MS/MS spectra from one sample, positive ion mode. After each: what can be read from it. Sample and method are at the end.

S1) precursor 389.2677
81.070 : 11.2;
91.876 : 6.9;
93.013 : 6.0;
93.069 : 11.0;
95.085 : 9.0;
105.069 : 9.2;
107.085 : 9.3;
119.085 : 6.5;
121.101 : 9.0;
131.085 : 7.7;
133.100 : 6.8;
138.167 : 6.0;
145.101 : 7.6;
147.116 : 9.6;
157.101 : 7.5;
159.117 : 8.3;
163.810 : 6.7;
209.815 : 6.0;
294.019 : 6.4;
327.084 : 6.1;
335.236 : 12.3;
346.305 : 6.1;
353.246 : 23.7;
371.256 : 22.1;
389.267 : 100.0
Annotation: Ion formula C24H37O4+; adduct and structure open. Likely class: Steroids and steroid derivatives. Eluted at 5.9 min.
Annotated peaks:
m/z 81.070 C6H9+
m/z 93.069 C7H9+
m/z 95.085 C7H11+
m/z 105.069 C8H9+
m/z 107.085 C8H11+
m/z 119.085 C9H11+
m/z 121.101 C9H13+
m/z 131.085 C10H11+
m/z 133.100 C10H13+
m/z 145.101 C11H13+
m/z 147.116 C11H15+
m/z 157.101 C12H13+
m/z 159.117 C12H15+
m/z 335.236 C24H31O+ (loss of 3 H2O)
m/z 353.246 C24H33O2+ (loss of 2 H2O)
m/z 371.256 C24H35O3+ (loss of H2O)
m/z 389.267 precursor
Structure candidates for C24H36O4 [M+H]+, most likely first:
3,6-Diketocholanic acid, CC(CCC(=O)O)C1CCC2C3CC(=O)C4CC(=O)CCC4(C)C3CCC12C, p=6%
3beta-Hydroxy-11-oxo-5beta-chol-8-en-24-oic Acid, CC(CCC(=O)O)C1CCC2C3=C(C(=O)CC21C)C1(C)CCC(O)CC1CC3, p=4%
3,12-Diketocholanic acid, CC(CCC(=O)O)C1CCC2C3CCC4CC(=O)CCC4(C)C3CC(=O)C12C, p=4%
CC(CCC(=O)O)C1CCC2C3CCC4CC(=O)C(=O)CC4(C)C3CCC12C, p=4%
something else, p=82%

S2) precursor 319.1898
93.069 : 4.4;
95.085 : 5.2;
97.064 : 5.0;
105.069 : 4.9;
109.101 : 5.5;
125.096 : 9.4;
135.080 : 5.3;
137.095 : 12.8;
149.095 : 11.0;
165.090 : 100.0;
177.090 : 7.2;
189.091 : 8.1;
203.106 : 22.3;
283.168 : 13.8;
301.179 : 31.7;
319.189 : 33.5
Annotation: Ion formula C19H27O4+; adduct and structure open. Eluted at 6.1 min.
Annotated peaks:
m/z 93.069 C7H9+
m/z 95.085 C7H11+
m/z 97.064 C6H9O+
m/z 105.069 C8H9+
m/z 109.101 C8H13+
m/z 125.096 C8H13O+ (loss of C11H14O3)
m/z 135.080 C9H11O+ (loss of C10H16O3)
m/z 137.095 C9H13O+ (loss of C10H14O3)
m/z 149.095 C10H13O+ (loss of C9H14O3)
m/z 165.090 C10H13O2+ (loss of C9H14O2)
m/z 177.090 C11H13O2+ (loss of C8H14O2)
m/z 189.091 C12H13O2+ (loss of C7H14O2)
m/z 203.106 C13H15O2+ (loss of C6H12O2)
m/z 283.168 C19H23O2+ (loss of 2 H2O)
m/z 301.179 C19H25O3+ (loss of H2O)
m/z 319.189 precursor

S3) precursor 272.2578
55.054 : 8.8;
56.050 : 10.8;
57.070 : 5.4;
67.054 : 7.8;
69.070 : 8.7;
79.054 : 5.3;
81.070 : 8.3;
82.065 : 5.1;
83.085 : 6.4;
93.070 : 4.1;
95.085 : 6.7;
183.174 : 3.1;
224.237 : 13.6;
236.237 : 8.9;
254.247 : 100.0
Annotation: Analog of SPB 17:1;O2; mass difference -14.0157, -CH2. 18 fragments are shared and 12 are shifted. Formula C16H33NO2, [M+H]+. Probably one CH2 fewer (demethylated form or lower homolog); the site is not known. The scaffold is a hypothesis. Eluted at 6.3 min.
Annotated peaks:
m/z 55.054 C4H7+
m/z 56.050 C3H6N+
m/z 57.070 C4H9+
m/z 67.054 C5H7+
m/z 69.070 C5H9+
m/z 79.054 C6H7+ (loss of C10H27NO2)
m/z 81.070 C6H9+ (loss of C10H25NO2)
m/z 82.065 C5H8N+ (loss of C11H26O2)
m/z 83.085 C6H11+ (loss of C10H23NO2)
m/z 93.070 C7H9+ (loss of C9H25NO2)
m/z 95.085 C7H11+ (loss of C9H23NO2)
m/z 224.237 C15H30N+ (loss of CH4O2)
m/z 236.237 C16H30N+ (loss of 2 H2O)
m/z 254.247 C16H32NO+ (loss of H2O)

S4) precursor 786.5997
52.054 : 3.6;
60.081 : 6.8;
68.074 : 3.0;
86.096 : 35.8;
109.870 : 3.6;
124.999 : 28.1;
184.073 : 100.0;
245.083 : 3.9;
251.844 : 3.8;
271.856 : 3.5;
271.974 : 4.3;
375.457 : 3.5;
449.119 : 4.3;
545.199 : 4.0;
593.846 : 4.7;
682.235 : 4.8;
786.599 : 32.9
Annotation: Lipid: PC 36:2 (C44H84NO8P, [M+H]+). Eluted at 6.3 min.
Annotated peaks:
m/z 60.081 C3H10N+
m/z 86.096 C5H12N+
m/z 124.999 C2H6O4P+
m/z 184.073 C5H15NO4P+
m/z 786.599 precursor

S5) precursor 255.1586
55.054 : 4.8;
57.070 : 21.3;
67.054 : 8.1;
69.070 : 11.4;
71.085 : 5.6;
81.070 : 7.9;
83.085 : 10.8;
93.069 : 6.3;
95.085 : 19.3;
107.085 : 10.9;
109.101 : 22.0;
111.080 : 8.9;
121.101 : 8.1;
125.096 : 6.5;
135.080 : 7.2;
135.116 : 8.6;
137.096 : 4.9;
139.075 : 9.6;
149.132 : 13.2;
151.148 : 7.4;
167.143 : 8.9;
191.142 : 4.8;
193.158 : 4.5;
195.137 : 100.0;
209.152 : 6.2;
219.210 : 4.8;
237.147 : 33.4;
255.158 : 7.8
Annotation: Ion formula C14H23O4+; adduct and structure open. Eluted at 6.0 min.
Annotated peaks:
m/z 55.054 C4H7+
m/z 57.070 C4H9+ (loss of C10H14O4)
m/z 67.054 C5H7+ (loss of C9H16O4)
m/z 69.070 C5H9+ (loss of C9H14O4)
m/z 71.085 C5H11+ (loss of C9H12O4)
m/z 81.070 C6H9+ (loss of C8H14O4)
m/z 83.085 C6H11+ (loss of C8H12O4)
m/z 93.069 C7H9+ (loss of C7H14O4)
m/z 95.085 C7H11+ (loss of C7H12O4)
m/z 107.085 C8H11+ (loss of C6H12O4)
m/z 109.101 C8H13+ (loss of C6H10O4)
m/z 111.080 C7H11O+ (loss of C7H12O3)
m/z 121.101 C9H13+ (loss of C5H10O4)
m/z 125.096 C8H13O+ (loss of C6H10O3)
m/z 135.080 C9H11O+ (loss of C5H12O3)
m/z 135.116 C10H15+ (loss of C4H8O4)
m/z 137.096 C9H13O+ (loss of C5H10O3)
m/z 139.075 C8H11O2+ (loss of C6H12O2)
m/z 149.132 C11H17+ (loss of C3H6O4)
m/z 151.148 C11H19+ (loss of C3H4O4)
m/z 167.143 C11H19O+ (loss of C3H4O3)
m/z 191.142 C13H19O+ (loss of CH2O2 + H2O)
m/z 193.158 C13H21O+ (loss of CH2O3)
m/z 195.137 C12H19O2+ (loss of C2H4O2)
m/z 209.152 C13H21O2+ (loss of CH2O2)
m/z 237.147 C14H21O3+ (loss of H2O)
m/z 255.158 precursor

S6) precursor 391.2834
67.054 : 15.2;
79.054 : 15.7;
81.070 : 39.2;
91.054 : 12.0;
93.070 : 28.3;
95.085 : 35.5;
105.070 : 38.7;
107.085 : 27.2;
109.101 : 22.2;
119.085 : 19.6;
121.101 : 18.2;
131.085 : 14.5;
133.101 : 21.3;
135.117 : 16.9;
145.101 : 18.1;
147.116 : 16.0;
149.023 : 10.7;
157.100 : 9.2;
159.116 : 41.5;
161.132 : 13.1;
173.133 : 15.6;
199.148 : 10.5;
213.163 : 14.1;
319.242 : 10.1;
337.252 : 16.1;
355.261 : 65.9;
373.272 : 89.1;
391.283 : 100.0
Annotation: C24H39O4+; most likely C24H38O4 as [M+H]+. No structure assigned. Likely class: Steroids and steroid derivatives. Eluted at 6.0 min.
Annotated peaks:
m/z 67.054 C5H7+
m/z 79.054 C6H7+
m/z 81.070 C6H9+
m/z 91.054 C7H7+
m/z 93.070 C7H9+
m/z 95.085 C7H11+
m/z 105.070 C8H9+
m/z 107.085 C8H11+
m/z 109.101 C8H13+
m/z 119.085 C9H11+
m/z 121.101 C9H13+
m/z 131.085 C10H11+
m/z 133.101 C10H13+
m/z 135.117 C10H15+
m/z 145.101 C11H13+
m/z 147.116 C11H15+
m/z 149.023 C8H5O3+
m/z 157.100 C12H13+
m/z 159.116 C12H15+
m/z 161.132 C12H17+
m/z 173.133 C13H17+
m/z 199.148 C15H19+ (loss of C9H20O4)
m/z 213.163 C16H21+ (loss of C8H18O4)
m/z 319.242 C24H31+ (loss of H8O4)
m/z 337.252 C24H33O+ (loss of 3 H2O)
m/z 355.261 C24H35O2+ (loss of 2 H2O)
m/z 373.272 C24H37O3+ (loss of H2O)
m/z 391.283 precursor
Structure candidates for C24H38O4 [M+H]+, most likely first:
CC(CCC(=O)O)C1CCC2C3CC(=O)C4CC(O)CCC4(C)C3CCC12C, p=9%
3beta,7beta-Dihydroxychol-5-en-24-oic Acid, CC(CCC(=O)O)C1CCC2C3C(O)C=C4CC(O)CCC4(C)C3CCC12C, p=5%
something else, p=86%

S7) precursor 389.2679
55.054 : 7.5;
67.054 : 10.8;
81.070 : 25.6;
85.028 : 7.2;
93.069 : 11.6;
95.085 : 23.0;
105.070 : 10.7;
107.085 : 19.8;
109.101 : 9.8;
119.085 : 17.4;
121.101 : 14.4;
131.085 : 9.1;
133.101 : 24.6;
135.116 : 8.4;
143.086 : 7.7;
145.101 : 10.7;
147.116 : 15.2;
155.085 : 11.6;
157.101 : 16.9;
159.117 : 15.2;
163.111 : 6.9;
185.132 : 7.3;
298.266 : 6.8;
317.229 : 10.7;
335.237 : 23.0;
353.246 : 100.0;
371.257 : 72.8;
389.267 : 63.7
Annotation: Ion formula C24H37O4+; adduct and structure open. Likely class: Steroids and steroid derivatives. Eluted at 6.3 min.
Annotated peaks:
m/z 55.054 C4H7+
m/z 67.054 C5H7+
m/z 81.070 C6H9+
m/z 85.028 C4H5O2+
m/z 93.069 C7H9+
m/z 95.085 C7H11+
m/z 105.070 C8H9+
m/z 107.085 C8H11+
m/z 109.101 C8H13+
m/z 119.085 C9H11+
m/z 121.101 C9H13+
m/z 131.085 C10H11+
m/z 133.101 C10H13+
m/z 135.116 C10H15+
m/z 145.101 C11H13+
m/z 147.116 C11H15+
m/z 155.085 C12H11+
m/z 157.101 C12H13+
m/z 159.117 C12H15+
m/z 163.111 C11H15O+
m/z 185.132 C14H17+
m/z 335.237 C24H31O+ (loss of 3 H2O)
m/z 353.246 C24H33O2+ (loss of 2 H2O)
m/z 371.257 C24H35O3+ (loss of H2O)
m/z 389.267 precursor
Structure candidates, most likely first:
3beta-Hydroxy-7-oxochol-5-en-24-oic Acid, CC(CCC(=O)O)C1CCC2C3C(=O)C=C4CC(O)CCC4(C)C3CCC12C as [M+H]+, p=12%
3beta-Hydroxy-11-oxo-5beta-chol-8-en-24-oic Acid, CC(CCC(=O)O)C1CCC2C3=C(C(=O)CC21C)C1(C)CCC(O)CC1CC3 as [M+H]+, p=7%
3,6-Diketocholanic acid, CC(CCC(=O)O)C1CCC2C3CC(=O)C4CC(=O)CCC4(C)C3CCC12C as [M+H]+, p=7%
CC(CCC(=O)O)C1CCC2C3C(=O)C(O)C4CC(O)CCC4(C)C3CCC12C as [M+H-H2O]+, p=5%
9(11),(5beta)-Cholenic acid-3alpha-ol-12-one, CC(CCC(=O)O)C1CCC2C3CCC4CC(O)CCC4(C)C3=CC(=O)C12C as [M+H]+, p=3%
something else, p=66%

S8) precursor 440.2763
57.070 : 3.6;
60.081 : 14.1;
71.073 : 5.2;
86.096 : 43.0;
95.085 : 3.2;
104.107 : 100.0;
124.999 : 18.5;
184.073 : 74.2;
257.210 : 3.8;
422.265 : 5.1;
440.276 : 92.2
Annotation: lysophosphatidylcholine; LPC 12:0; C20H42NO7P; [M+H]+. The spectrum gives chain length, not branching or attachment site. Eluted at 6.3 min.
Annotated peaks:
m/z 60.081 C3H10N+
m/z 86.096 C5H12N+
m/z 104.107 C5H14NO+
m/z 124.999 C2H6O4P+
m/z 184.073 C5H15NO4P+
m/z 422.265 C20H41NO6P+ (loss of H2O)
m/z 440.276 precursor

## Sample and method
Sample origin: Mus musculus
MS platform: Q Exactive
Title: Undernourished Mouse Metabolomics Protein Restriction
